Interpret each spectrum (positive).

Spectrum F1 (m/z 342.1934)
# Dominant (over 50%)
247.1333 [C15H19O3+ loss of C2H9NO3], 293.1026, 307.1548 [C17H23O5+ loss of H2O + NH3], 325.1655 [C17H25O6+ loss of NH3]
# Major (20 to 50%)
229.1225 [C15H17O2+ loss of C2H11NO4], 233.0812, 244.1547 [C12H22NO4+ loss of C5H6O2], 247.0968 [C14H15O4+ loss of C3H13NO2], 265.1081 [C14H17O5+ loss of C3H11NO], 275.1282 [C16H19O4+ loss of CH9NO2], 279.1596 [C16H23O4+ loss of CH5NO2], 289.1440 [C17H21O4+ loss of 2 H2O + NH3], 293.1390 [C16H21O5+ loss of CH7NO], 325.1286
Result: The ion is C17H28NO6+. Confidence 1.00. Observed at 4.2 min.

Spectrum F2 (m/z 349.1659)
# Dominant (over 50%)
349.1641 [C19H25O6+ precursor]
# Major (20 to 50%)
187.1123 [C13H15O+ loss of C6H10O5], 211.1125 [C15H15O+ loss of C4H10O5], 229.0860 [C14H13O3+ loss of C5H12O3], 229.1223 [C15H17O2+ loss of C4H8O4], 243.1388 [C16H19O2+ loss of C3H6O4], 257.1191 [C16H17O3+ loss of C3H8O3], 271.1336 [C17H19O3+ loss of C2H6O3], 285.1858, 289.1091 [C16H17O5+ loss of C3H8O], 289.1443 [C17H21O4+ loss of C2H4O2], 317.1395 [C18H21O5+ loss of CH4O], 331.1544 [C19H23O5+ loss of H2O], 331.1910
Result: The ion is C19H25O6+. Confidence 1.00. Observed at 4.4 min.

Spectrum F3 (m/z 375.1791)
# Dominant (over 50%)
131.0495 [C9H7O+]
# Major (20 to 50%)
375.1795 [C21H27O6+ precursor]
# Minor (5 to 20%)
103.0548 [C8H7+], 109.0652 [C7H9O+], 119.0860 [C9H11+], 149.0602 [C9H9O2+], 195.0664 [C10H11O4+ loss of C11H16O2], 255.1391 [C17H19O2+ loss of C4H8O4], 283.1330 [C18H19O3+ loss of C3H8O3], 297.1493 [C19H21O3+ loss of C2H6O3], 315.1596 [C19H23O4+ loss of C2H4O2], 343.1545 [C20H23O5+ loss of CH4O], 357.1695 [C21H25O5+ loss of H2O], 357.2074
Result: The ion is C21H27O6+. Confidence 1.00. Observed at 4.8 min.

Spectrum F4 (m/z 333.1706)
# Dominant (over 50%)
333.1691 [C19H25O5+ precursor]
# Major (20 to 50%)
185.0964 [C13H13O+ loss of C6H12O4], 213.0916 [C14H13O2+ loss of C5H12O3], 213.1274 [C15H17O+ loss of C4H8O4], 227.1435 [C16H19O+ loss of C3H6O4], 255.1388 [C17H19O2+ loss of C2H6O3], 269.1547 [C18H21O2+ loss of CH2O2 + H2O], 273.1135 [C16H17O4+ loss of C3H8O], 273.1491 [C17H21O3+ loss of C2H4O2], 287.1657 [C18H23O3+ loss of CH2O2], 301.1084, 301.1441 [C18H21O4+ loss of CH4O], 315.1593 [C19H23O4+ loss of H2O], 315.1968
Result: The ion is C19H25O5+. Confidence 0.98. Observed at 4.6 min.

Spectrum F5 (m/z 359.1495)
# Dominant (over 50%)
123.0809 [C8H11O+], 131.0494 [C9H7O+], 151.0756 [C9H11O2+]
# Major (20 to 50%)
285.1132 [C17H17O4+ loss of C3H6O2], 327.1294, 359.1499 [C20H23O6+ precursor]
# Minor (5 to 20%)
95.0860 [C7H11+], 103.0549 [C8H7+], 175.0751 [C11H11O2+ loss of C9H12O4], 179.0704 [C10H11O3+ loss of C10H12O3], 211.0950, 327.0941, 341.1449, 341.1752
Result: The ion is C20H23O6+. Confidence 1.00. Observed at 4.5 min.

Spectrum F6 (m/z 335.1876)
# Dominant (over 50%)
215.1069 [C14H15O2+ loss of C5H12O3], 229.1223 [C15H17O2+ loss of C4H10O3], 243.1013, 257.1179 [C16H17O3+ loss of C3H10O2], 257.1531 [C17H21O2+ loss of C2H6O3], 275.1273 [C16H19O4+ loss of C3H8O], 303.1245, 303.1602 [C18H23O4+ loss of CH4O], 317.1754 [C19H25O4+ loss of H2O], 335.1858 [C19H27O5+ precursor]
# Major (20 to 50%)
173.0964 [C12H13O+ loss of C7H14O4], 201.0910 [C13H13O2+ loss of C6H14O3], 275.0948, 275.1620
Result: The ion is C19H27O5+. Confidence 0.99. Observed at 4.5 min.

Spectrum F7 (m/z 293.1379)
# Dominant (over 50%)
145.1016 [C11H13+ loss of C5H8O5], 173.0964 [C12H13O+ loss of C4H8O4], 187.1117 [C13H15O+ loss of C3H6O4], 201.0915 [C13H13O2+ loss of C3H8O3], 205.1226 [C13H17O2+ loss of C3H4O3], 215.1072 [C14H15O2+ loss of C2H6O3], 219.1022 [C13H15O3+ loss of C3H6O2], 233.0812 [C13H13O4+ loss of C3H8O], 233.1172 [C14H17O3+ loss of C2H4O2], 261.0766, 261.1129 [C15H17O4+ loss of CH4O], 275.1647, 293.1385 [C16H21O5+ precursor]
# Major (20 to 50%)
159.1171 [C12H15+ loss of C4H6O5]
Result: The ion is C16H21O5+. Confidence 1.00. Observed at 4.5 min.

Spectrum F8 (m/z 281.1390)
# Dominant (over 50%)
161.0962 [C11H13O+ loss of C4H8O4], 175.1120 [C12H15O+ loss of C3H6O4], 189.0911 [C12H13O2+ loss of C3H8O3], 203.1070 [C13H15O2+ loss of C2H6O3], 207.1021 [C12H15O3+ loss of C3H6O2], 221.0813 [C12H13O4+ loss of C3H8O], 221.1172 [C13H17O3+ loss of C2H4O2], 249.1122 [C14H17O4+ loss of CH4O], 263.1286 [C15H19O4+ loss of H2O], 281.1389 [C15H21O5+ precursor]
# Major (20 to 50%)
133.1015 [C10H13+ loss of C5H8O5], 147.0805 [C10H11O+ loss of C5H10O4], 161.0602 [C10H9O2+ loss of C5H12O3], 235.1327 [C14H19O3+ loss of CH2O2]
Result: The ion is C15H21O5+. Confidence 1.00. Observed at 4.2 min.

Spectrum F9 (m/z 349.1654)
# Dominant (over 50%)
317.1393 [C18H21O5+ loss of CH4O], 349.1639 [C19H25O6+ precursor]
# Major (20 to 50%)
105.0703 [C8H9+], 135.0805 [C9H11O+], 173.0964 [C12H13O+ loss of C7H12O5], 187.1118 [C13H15O+ loss of C6H10O5], 229.1230 [C15H17O2+ loss of C4H8O4], 243.1378 [C16H19O2+ loss of C3H6O4], 257.1175 [C16H17O3+ loss of C3H8O3], 271.1337 [C17H19O3+ loss of C2H6O3], 289.1440 [C17H21O4+ loss of C2H4O2], 303.1596 [C18H23O4+ loss of CH2O2], 331.1590, 331.1852
Result: The ion is C19H25O6+. Confidence 1.00. Observed at 4.5 min.

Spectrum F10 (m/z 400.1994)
# Dominant (over 50%)
245.1176, 273.1131 [C16H17O4+ loss of C3H13NO4], 287.1282 [C17H19O4+ loss of C2H11NO4], 291.0873, 291.1236 [C16H19O5+ loss of C3H11NO3], 305.1391 [C17H21O5+ loss of C2H9NO3], 323.1497 [C17H23O6+ loss of C2H7NO2], 333.1339 [C18H21O6+ loss of CH9NO2], 351.1446 [C18H23O7+ loss of CH7NO], 365.1586 [C19H25O7+ loss of H2O + NH3]
# Major (20 to 50%)
231.1015, 259.1317, 319.1550 [C18H23O5+ loss of CH7NO3], 347.1856
Result: Ion C19H30NO8+, likely [M+NH4]+ of C19H26O8; structure open. Confidence 0.95. Observed at 4.3 min.

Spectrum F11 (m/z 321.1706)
# Dominant (over 50%)
201.0914 [C13H13O2+ loss of C5H12O3], 243.1381 [C16H19O2+ loss of C2H6O3], 261.1488 [C16H21O3+ loss of C2H4O2], 303.1597 [C18H23O4+ loss of H2O], 321.1697 [C18H25O5+ precursor]
# Major (20 to 50%)
173.0962 [C12H13O+ loss of C6H12O4], 201.1277 [C14H17O+ loss of C4H8O4], 215.1067 [C14H15O2+ loss of C4H10O3], 229.0861, 229.1229 [C15H17O2+ loss of C3H8O3], 243.1020 [C15H15O3+ loss of C3H10O2], 261.1126 [C15H17O4+ loss of C3H8O], 289.1086, 289.1438 [C17H21O4+ loss of CH4O]
Result: The ion is C18H25O5+. Confidence 1.00. Observed at 4.6 min.

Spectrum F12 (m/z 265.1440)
# Dominant (over 50%)
187.1484 [C14H19+ loss of CH2O4], 205.0863 [C12H13O3+ loss of C3H8O], 205.1228 [C13H17O2+ loss of C2H4O2], 219.1381 [C14H19O2+ loss of CH2O2], 247.1330 [C15H19O3+ loss of H2O], 265.1440 [C15H21O4+ precursor]
# Major (20 to 50%)
119.0860 [C9H11+ loss of C6H10O4], 145.1014 [C11H13+ loss of C4H8O4], 159.1169 [C12H15+ loss of C3H6O4], 163.1120 [C11H15O+ loss of C4H6O3], 177.0915 [C11H13O2+ loss of C4H8O2], 187.1125 [C13H15O+ loss of C2H6O3], 191.1071 [C12H15O2+ loss of C3H6O2], 233.1174 [C14H17O3+ loss of CH4O]
Result: The ion is C15H21O4+. Confidence 1.00. Observed at 4.6 min.

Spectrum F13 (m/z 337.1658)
# Dominant (over 50%)
235.1330 [C14H19O3+ loss of C4H6O3], 245.1175 [C15H17O3+ loss of C3H8O3], 259.1342 [C16H19O3+ loss of C2H6O3], 277.1450 [C16H21O4+ loss of C2H4O2], 305.1399 [C17H21O5+ loss of CH4O], 337.1647 [C18H25O6+ precursor]
# Major (20 to 50%)
151.0758 [C9H11O2+ loss of C9H14O4], 199.1118 [C14H15O+ loss of C4H10O5], 217.0855 [C13H13O3+ loss of C5H12O3], 217.1223 [C14H17O2+ loss of C4H8O4], 231.1377 [C15H19O2+ loss of C3H6O4], 259.0980 [C15H15O4+ loss of C3H10O2], 277.1089 [C15H17O5+ loss of C3H8O], 287.1293 [C17H19O4+ loss of CH6O2]
Result: The ion is C18H25O6+. Confidence 1.00. Observed at 4.4 min.

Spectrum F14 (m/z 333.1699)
# Dominant (over 50%)
333.1702 [C19H25O5+ precursor]
# Major (20 to 50%)
213.1277 [C15H17O+ loss of C4H8O4], 227.1067 [C15H15O2+ loss of C4H10O3], 241.1222 [C16H17O2+ loss of C3H8O3], 255.1372 [C17H19O2+ loss of C2H6O3], 259.1337 [C16H19O3+ loss of C3H6O2], 259.1697 [C17H23O2+ loss of C2H2O3], 273.1135 [C16H17O4+ loss of C3H8O], 273.1491 [C17H21O3+ loss of C2H4O2], 287.1653 [C18H23O3+ loss of CH2O2], 301.1092, 301.1446 [C18H21O4+ loss of CH4O], 315.1602 [C19H23O4+ loss of H2O], 315.1970
Result: The ion is C19H25O5+. Confidence 1.00. Observed at 4.7 min.

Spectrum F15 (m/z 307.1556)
# Dominant (over 50%)
229.1225 [C15H17O2+ loss of C2H6O3], 307.1543 [C17H23O5+ precursor]
# Major (20 to 50%)
99.0446 [C5H7O2+], 173.0964 [C12H13O+ loss of C5H10O4], 187.0757 [C12H11O2+ loss of C5H12O3], 187.1121 [C13H15O+ loss of C4H8O4], 201.0913 [C13H13O2+ loss of C4H10O3], 215.1069 [C14H15O2+ loss of C3H8O3], 229.0867 [C14H13O3+ loss of C3H10O2], 247.0970 [C14H15O4+ loss of C3H8O], 247.1328 [C15H19O3+ loss of C2H4O2], 261.1491 [C16H21O3+ loss of CH2O2], 275.0924, 289.1439 [C17H21O4+ loss of H2O]
Result: The ion is C17H23O5+. Confidence 1.00. Observed at 4.3 min.

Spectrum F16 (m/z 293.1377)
# Dominant (over 50%)
159.0805 [C11H11O+ loss of C5H10O4], 173.0965 [C12H13O+ loss of C4H8O4], 187.1122 [C13H15O+ loss of C3H6O4], 215.1070 [C14H15O2+ loss of C2H6O3], 233.0814 [C13H13O4+ loss of C3H8O], 233.1172 [C14H17O3+ loss of C2H4O2], 261.1129 [C15H17O4+ loss of CH4O], 293.1385 [C16H21O5+ precursor]
# Major (20 to 50%)
145.1013 [C11H13+ loss of C5H8O5], 159.1172 [C12H15+ loss of C4H6O5], 201.0913 [C13H13O2+ loss of C3H8O3], 247.1326 [C15H19O3+ loss of CH2O2], 261.0770, 275.1284 [C16H19O4+ loss of H2O]
Result: The ion is C16H21O5+. Confidence 1.00. Observed at 4.4 min.

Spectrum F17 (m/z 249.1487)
# Dominant (over 50%)
189.0913 [C12H13O2+ loss of C3H8O], 231.1381 [C15H19O2+ loss of H2O], 249.1494 [C15H21O3+ precursor]
# Major (20 to 50%)
99.0446 [C5H7O2+ loss of C10H14O], 109.0653 [C7H9O+ loss of C8H12O2], 151.0755 [C9H11O2+ loss of C6H10O], 157.1015 [C12H13+ loss of C3H8O3], 161.0963 [C11H13O+ loss of C4H8O2], 175.1123 [C12H15O+ loss of C3H6O2], 175.1484 [C13H19+ loss of C2H2O3], 189.1275 [C13H17O+ loss of C2H4O2], 203.1070 [C13H15O2+ loss of C2H6O], 203.1434 [C14H19O+ loss of CH2O2], 231.1030
Result: The ion is C15H21O3+. Confidence 1.00. Observed at 4.7 min.
Structure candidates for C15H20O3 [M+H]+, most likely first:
  parthenolide, C=C1C(=O)OC2C1CCC(C)=CCCC1(C)OC21 (11%)
  CC1=CCC2=C(C)C(=O)OC2OCC(C)=CCC1 (3%)
  not listed (86%)

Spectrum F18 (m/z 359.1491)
# Dominant (over 50%)
131.0494 [C9H7O+]
# Major (20 to 50%)
211.0963 [C11H15O4+ loss of C9H8O2]
# Minor (5 to 20%)
103.0547 [C8H7+], 109.0654 [C7H9O+], 123.0809 [C8H11O+], 151.0755 [C9H11O2+], 179.0707 [C10H11O3+ loss of C10H12O3], 359.1472 [C20H23O6+ precursor]
# Trace (up to 5%)
81.0707, 281.1517, 299.1288, 299.1646, 327.1589, 341.1752
Result: The ion is C20H23O6+. Confidence 1.00. Observed at 4.9 min.

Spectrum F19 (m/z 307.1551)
# Dominant (over 50%)
173.0962 [C12H13O+ loss of C5H10O4], 187.1120 [C13H15O+ loss of C4H8O4], 229.1228 [C15H17O2+ loss of C2H6O3], 247.1335 [C15H19O3+ loss of C2H4O2], 275.1285 [C16H19O4+ loss of CH4O], 307.1541 [C17H23O5+ precursor]
# Major (20 to 50%)
187.0760 [C12H11O2+ loss of C5H12O3], 201.1277 [C14H17O+ loss of C3H6O4], 215.1065 [C14H15O2+ loss of C3H8O3], 233.0813 [C13H13O4+ loss of C4H10O], 233.1173 [C14H17O3+ loss of C3H6O2], 247.0962 [C14H15O4+ loss of C3H8O], 275.0922, 289.1443 [C17H21O4+ loss of H2O]
Result: The ion is C17H23O5+. Confidence 1.00. Observed at 4.4 min.

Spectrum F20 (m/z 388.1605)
# Dominant (over 50%)
139.0392 [C7H7O3+], 143.0705 [C7H11O3+], 293.1026 [C15H17O6+ loss of C2H9NO3], 311.1130 [C15H19O7+ loss of C2H7NO2], 321.0974 [C16H17O7+ loss of CH9NO2], 371.1335 [C17H23O9+ loss of NH3]
# Major (20 to 50%)
215.0710, 233.0811, 247.0964 [C14H15O4+ loss of C3H11NO5], 261.0761 [C14H13O5+ loss of C3H13NO4], 275.0922 [C15H15O5+ loss of C2H11NO4], 279.0871 [C14H15O6+ loss of C3H11NO3], 289.0715 [C15H13O6+ loss of C2H13NO3], 307.1182 [C16H19O6+ loss of CH7NO3]
Result: Ion C17H26NO9+, likely [M+NH4]+ of C17H22O9; structure open. Confidence 0.98. Observed at 4.2 min.

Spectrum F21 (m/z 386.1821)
# Dominant (over 50%)
203.1075 [C13H15O2+ loss of C5H13NO6], 231.1023, 277.1082 [C15H17O5+ loss of C3H11NO3], 291.1233 [C16H19O5+ loss of C2H9NO3], 309.1346 [C16H21O6+ loss of C2H7NO2], 319.1183 [C17H19O6+ loss of CH9NO2], 337.1289 [C17H21O7+ loss of CH7NO], 351.1441 [C18H23O7+ loss of H2O + NH3], 351.1821
# Major (20 to 50%)
259.0974 [C15H15O4+ loss of C3H13NO4], 291.1595 [C17H23O4+ loss of CH5NO4], 305.1027 [C16H17O6+ loss of C2H11NO2], 319.1550, 333.1706
Result: Ion C18H28NO8+, likely [M+NH4]+ of C18H24O8; structure open. Confidence 0.96. Observed at 4.2 min.

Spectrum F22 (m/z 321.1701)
# Dominant (over 50%)
201.0912 [C13H13O2+ loss of C5H12O3], 243.1380 [C16H19O2+ loss of C2H6O3], 261.1120 [C15H17O4+ loss of C3H8O], 261.1499 [C16H21O3+ loss of C2H4O2], 289.1451 [C17H21O4+ loss of CH4O], 303.1607 [C18H23O4+ loss of H2O], 321.1705 [C18H25O5+ precursor]
# Major (20 to 50%)
187.1121 [C13H15O+ loss of C5H10O4], 201.1278 [C14H17O+ loss of C4H8O4], 215.1070 [C14H15O2+ loss of C4H10O3], 229.0865, 229.1223 [C15H17O2+ loss of C3H8O3], 261.0754, 289.1087
Result: The ion is C18H25O5+. Confidence 0.99. Observed at 4.7 min.

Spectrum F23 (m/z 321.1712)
# Dominant (over 50%)
261.1129 [C15H17O4+ loss of C3H8O], 303.1600 [C18H23O4+ loss of H2O], 321.1698 [C18H25O5+ precursor]
# Major (20 to 50%)
173.0965 [C12H13O+ loss of C6H12O4], 187.1121 [C13H15O+ loss of C5H10O4], 201.0913 [C13H13O2+ loss of C5H12O3], 215.1069 [C14H15O2+ loss of C4H10O3], 229.0500, 229.0855, 233.1171 [C14H17O3+ loss of C4H8O2], 243.1020 [C15H15O3+ loss of C3H10O2], 243.1383 [C16H19O2+ loss of C2H6O3], 261.0763, 261.1491 [C16H21O3+ loss of C2H4O2]
Result: The ion is C18H25O5+. Confidence 0.99. Observed at 4.2 min.

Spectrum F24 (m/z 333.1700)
# Dominant (over 50%)
333.1699 [C19H25O5+ precursor]
# Major (20 to 50%)
199.1120 [C14H15O+ loss of C5H10O4], 213.0918 [C14H13O2+ loss of C5H12O3], 213.1276 [C15H17O+ loss of C4H8O4], 227.1432 [C16H19O+ loss of C3H6O4], 255.1010 [C16H15O3+ loss of C3H10O2], 255.1384 [C17H19O2+ loss of C2H6O3], 273.0813, 273.1138 [C16H17O4+ loss of C3H8O], 273.1466, 287.1652 [C18H23O3+ loss of CH2O2], 301.1442 [C18H21O4+ loss of CH4O], 315.1600 [C19H23O4+ loss of H2O], 315.1966
Result: The ion is C19H25O5+. Confidence 1.00. Observed at 4.5 min.

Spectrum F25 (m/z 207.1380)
# Dominant (over 50%)
161.0962 [C11H13O+ loss of C2H6O], 189.1276 [C13H17O+ loss of H2O]
# Major (20 to 50%)
171.1170 [C13H15+ loss of 2 H2O], 207.1383 [C13H19O2+ precursor]
# Minor (5 to 20%)
105.0704 [C8H9+ loss of C5H10O2], 111.0445 [C6H7O2+ loss of C7H12], 119.0859 [C9H11+ loss of C4H8O2], 133.1014 [C10H13+ loss of C3H6O2], 143.0857 [C11H11+ loss of C2H8O2], 147.0805 [C10H11O+ loss of C3H8O], 147.1170 [C11H15+ loss of C2H4O2], 156.0936, 160.0884, 161.1325 [C12H17+ loss of CH2O2]
Result: The ion is C13H19O2+. Confidence 1.00. Observed at 4.7 min.

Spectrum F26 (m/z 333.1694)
# Dominant (over 50%)
333.1691 [C19H25O5+ precursor]
# Major (20 to 50%)
199.1124 [C14H15O+ loss of C5H10O4], 213.0913 [C14H13O2+ loss of C5H12O3], 213.1272 [C15H17O+ loss of C4H8O4], 241.1225 [C16H17O2+ loss of C3H8O3], 255.1383 [C17H19O2+ loss of C2H6O3], 273.1491 [C17H21O3+ loss of C2H4O2], 301.1441 [C18H21O4+ loss of CH4O], 315.1591 [C19H23O4+ loss of H2O], 315.1964
# Minor (5 to 20%)
95.0861 [C7H11+], 157.1008 [C12H13+ loss of C7H12O5], 227.1434 [C16H19O+ loss of C3H6O4], 241.0864
Result: The ion is C19H25O5+. Confidence 1.00. Observed at 4.9 min.

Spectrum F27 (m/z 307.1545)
# Dominant (over 50%)
187.0756 [C12H11O2+ loss of C5H12O3], 307.1544 [C17H23O5+ precursor]
# Major (20 to 50%)
159.1170 [C12H15+ loss of C5H8O5], 187.1114 [C13H15O+ loss of C4H8O4], 215.1071 [C14H15O2+ loss of C3H8O3], 219.1017 [C13H15O3+ loss of C4H8O2], 229.1224 [C15H17O2+ loss of C2H6O3], 247.0957 [C14H15O4+ loss of C3H8O], 247.1324 [C15H19O3+ loss of C2H4O2], 275.1285 [C16H19O4+ loss of CH4O]
# Minor (5 to 20%)
107.0861 [C8H11+], 173.0962 [C12H13O+ loss of C5H10O4], 189.0914 [C12H13O2+ loss of C5H10O3], 289.1442 [C17H21O4+ loss of H2O]
Result: The ion is C17H23O5+. Confidence 1.00. Observed at 4.6 min.

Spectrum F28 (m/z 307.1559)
# Dominant (over 50%)
161.0600 [C10H9O2+ loss of C7H14O3], 187.1119 [C13H15O+ loss of C4H8O4], 229.1222 [C15H17O2+ loss of C2H6O3], 247.0965 [C14H15O4+ loss of C3H8O], 247.1331 [C15H19O3+ loss of C2H4O2], 275.0926, 289.1441 [C17H21O4+ loss of H2O], 307.1544 [C17H23O5+ precursor]
# Major (20 to 50%)
173.0965 [C12H13O+ loss of C5H10O4], 201.1275 [C14H17O+ loss of C3H6O4], 229.0866 [C14H13O3+ loss of C3H10O2], 261.1494 [C16H21O3+ loss of CH2O2], 275.1289 [C16H19O4+ loss of CH4O], 289.1805
Result: The ion is C17H23O5+. Confidence 0.99. Observed at 4.3 min.

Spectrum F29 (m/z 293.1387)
# Dominant (over 50%)
215.1074 [C14H15O2+ loss of C2H6O3], 233.0810 [C13H13O4+ loss of C3H8O], 233.1170 [C14H17O3+ loss of C2H4O2], 293.1395 [C16H21O5+ precursor]
# Major (20 to 50%)
159.1172 [C12H15+ loss of C4H6O5], 173.0965 [C12H13O+ loss of C4H8O4], 187.1120 [C13H15O+ loss of C3H6O4], 201.0912 [C13H13O2+ loss of C3H8O3], 219.1013 [C13H15O3+ loss of C3H6O2], 247.1330 [C15H19O3+ loss of CH2O2], 261.0777, 261.1138 [C15H17O4+ loss of CH4O], 275.1295 [C16H19O4+ loss of H2O], 275.1655
Result: The ion is C16H21O5+. Confidence 1.00. Observed at 4.2 min.

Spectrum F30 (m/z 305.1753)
# Dominant (over 50%)
155.0705 [C8H11O3+ loss of C10H14O], 245.1173 [C15H17O3+ loss of C3H8O], 305.1749 [C18H25O4+ precursor]
# Major (20 to 50%)
157.1014 [C12H13+ loss of C6H12O4], 171.1167 [C13H15+ loss of C5H10O4], 185.0963 [C13H13O+ loss of C5H12O3], 213.0916, 227.1068 [C15H15O2+ loss of C3H10O2], 227.1428 [C16H19O+ loss of C2H6O3], 231.1019 [C14H15O3+ loss of C4H10O], 245.0802, 245.1540 [C16H21O2+ loss of C2H4O2], 273.1132, 287.1648 [C18H23O3+ loss of H2O]
Result: The ion is C18H25O4+. Confidence 1.00. Observed at 4.9 min.

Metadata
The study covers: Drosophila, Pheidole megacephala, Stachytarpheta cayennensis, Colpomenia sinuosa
Acquired on: Q Exactive
Material: seawater dissolved organic matter
Extract: methanol (100%)
Latitude and longitude as deposited: 21.62 N, 158.01 W
Method: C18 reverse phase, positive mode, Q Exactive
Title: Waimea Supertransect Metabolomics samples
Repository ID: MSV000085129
